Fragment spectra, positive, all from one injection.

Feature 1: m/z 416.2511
70.0660 4 C4H8N+
72.0816 6 C4H10N+
84.0815 4 C5H10N+
86.0971 100 C5H12N+
129.1027 13 C6H13N2O+
147.0768 5 C5H11N2O3+
157.0975 11 C7H13N2O2+
171.1132 16 C8H15N2O2+
260.1612 12 C11H22N3O4+ (loss of C7H12N2O2)
ID: C18H34N5O6+; most likely C18H33N5O6 as [M+H]+. No structure assigned. Class: Polypeptides. RT = 8.5 min

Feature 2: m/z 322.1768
70.0660 8 C4H8N+
84.0816 14 C5H10N+
86.0972 6 C5H12N+
116.0711 7 C5H10NO2+
122.0606 4 C7H8NO+
138.0918 26 C8H12NO+ (loss of C8H12N2O3)
168.0660 26 C8H10NO3+ (loss of C8H14N2O)
181.0976 100 C9H13N2O2+ (loss of C7H11NO2)
185.0926 34 C8H13N2O3+ (loss of C8H11NO)
ID: C16H24N3O4+ fits the precursor and fragments; [M+H]+ of C16H23N3O4. Structure not assigned. RT = 8.5 min

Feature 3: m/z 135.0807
55.9354 22
59.0501 9 C3H7O+ (loss of C6H4)
72.9380 11
73.0656 49
77.0394 6 C6H5+ (loss of C3H6O)
79.0550 16 C6H7+ (loss of C3H4O)
88.9531 13
89.0605 11
90.9483 11
91.0549 6 C7H7+ (loss of C2H4O)
95.0498 35 C6H7O+ (loss of C3H4)
98.9759 7
105.0453 11
107.0497 100 C7H7O+ (loss of C2H4)
107.0860 18 C8H11+ (loss of CO)
107.9510 7
116.9478 7
135.0809 29 C9H11O+ precursor
ID: Ion formula C9H11O+; adduct and structure open. Possibly formed in the source. RT = 8.5 min

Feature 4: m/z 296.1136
68.0504 7 C4H6N+
70.0660 28 C4H8N+
72.0816 9 C4H10N+
84.0451 8 C4H6NO+
84.0815 41 C5H10N+
86.0971 14 C5H12N+
110.0719 8
114.0554 40 C5H8NO2+ (loss of C9H10O4)
114.0666 22
116.0711 19 C5H10NO2+ (loss of C9H8O4)
120.0814 6 C8H10N+ (loss of C6H8O6)
129.1027 9
130.0867 12 C6H12NO2+ (loss of C8H6O4)
232.0972 14 C13H14NO3+ (loss of CH2O2 + H2O)
250.1079 14 C13H16NO4+ (loss of CH2O2)
260.0925 8 C14H14NO4+ (loss of 2 H2O)
261.0762 26 C14H13O5+ (loss of H2O + NH3)
296.1135 100 C14H18NO6+ precursor
ID: Ion formula C14H18NO6+; adduct and structure open. Class: Carboxylic acids and derivatives. RT = 8.5 min

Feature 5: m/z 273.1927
70.0660 5 C4H8N+
84.0816 8 C5H10N+ (loss of C7H15N3O3)
86.0972 6 C5H12N+ (loss of C7H13N3O3)
100.0763 7 C5H10NO+ (loss of C7H15N3O2)
116.0712 3 C5H10NO2+ (loss of C7H15N3O)
142.0978 8 C6H12N3O+ (loss of C6H13NO2)
160.1084 70 C6H14N3O2+ (loss of C6H11NO)
168.1387 6 C10H18NO+ (loss of C2H7N3O2)
210.1609 4 C11H20N3O+ (loss of CH5NO2)
213.1603 10 C11H21N2O2+ (loss of CH4N2O)
214.1442 48 C11H20NO3+ (loss of CH5N3)
256.1667 7 C12H22N3O3+ (loss of NH3)
273.1926 100 C12H25N4O3+ precursor
ID: C12H25N4O3+; most likely C12H24N4O3 as [M+H]+. No structure assigned. Class: Carboxylic acids and derivatives. RT = 8.5 min.
Chance of each structure for C12H24N4O3 [M+H]+: CCC(C)C(NC(=O)CCCCNC(=N)N)C(=O)O (in silico) (18%); CC(C)CC(NC(=O)CCCCNC(=N)N)C(=O)O (in silico) (4%); not listed (78%)

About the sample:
Sample origin: Mus musculus
Acquired on: Q-Exactive
Study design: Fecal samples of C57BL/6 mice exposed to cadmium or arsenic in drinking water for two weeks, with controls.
Strain: C57BL/6
Method: nanoLC Q-Exactive positive DDA
Material: feces
Time: 2 weeks exposure
Medium: drinking water
Project: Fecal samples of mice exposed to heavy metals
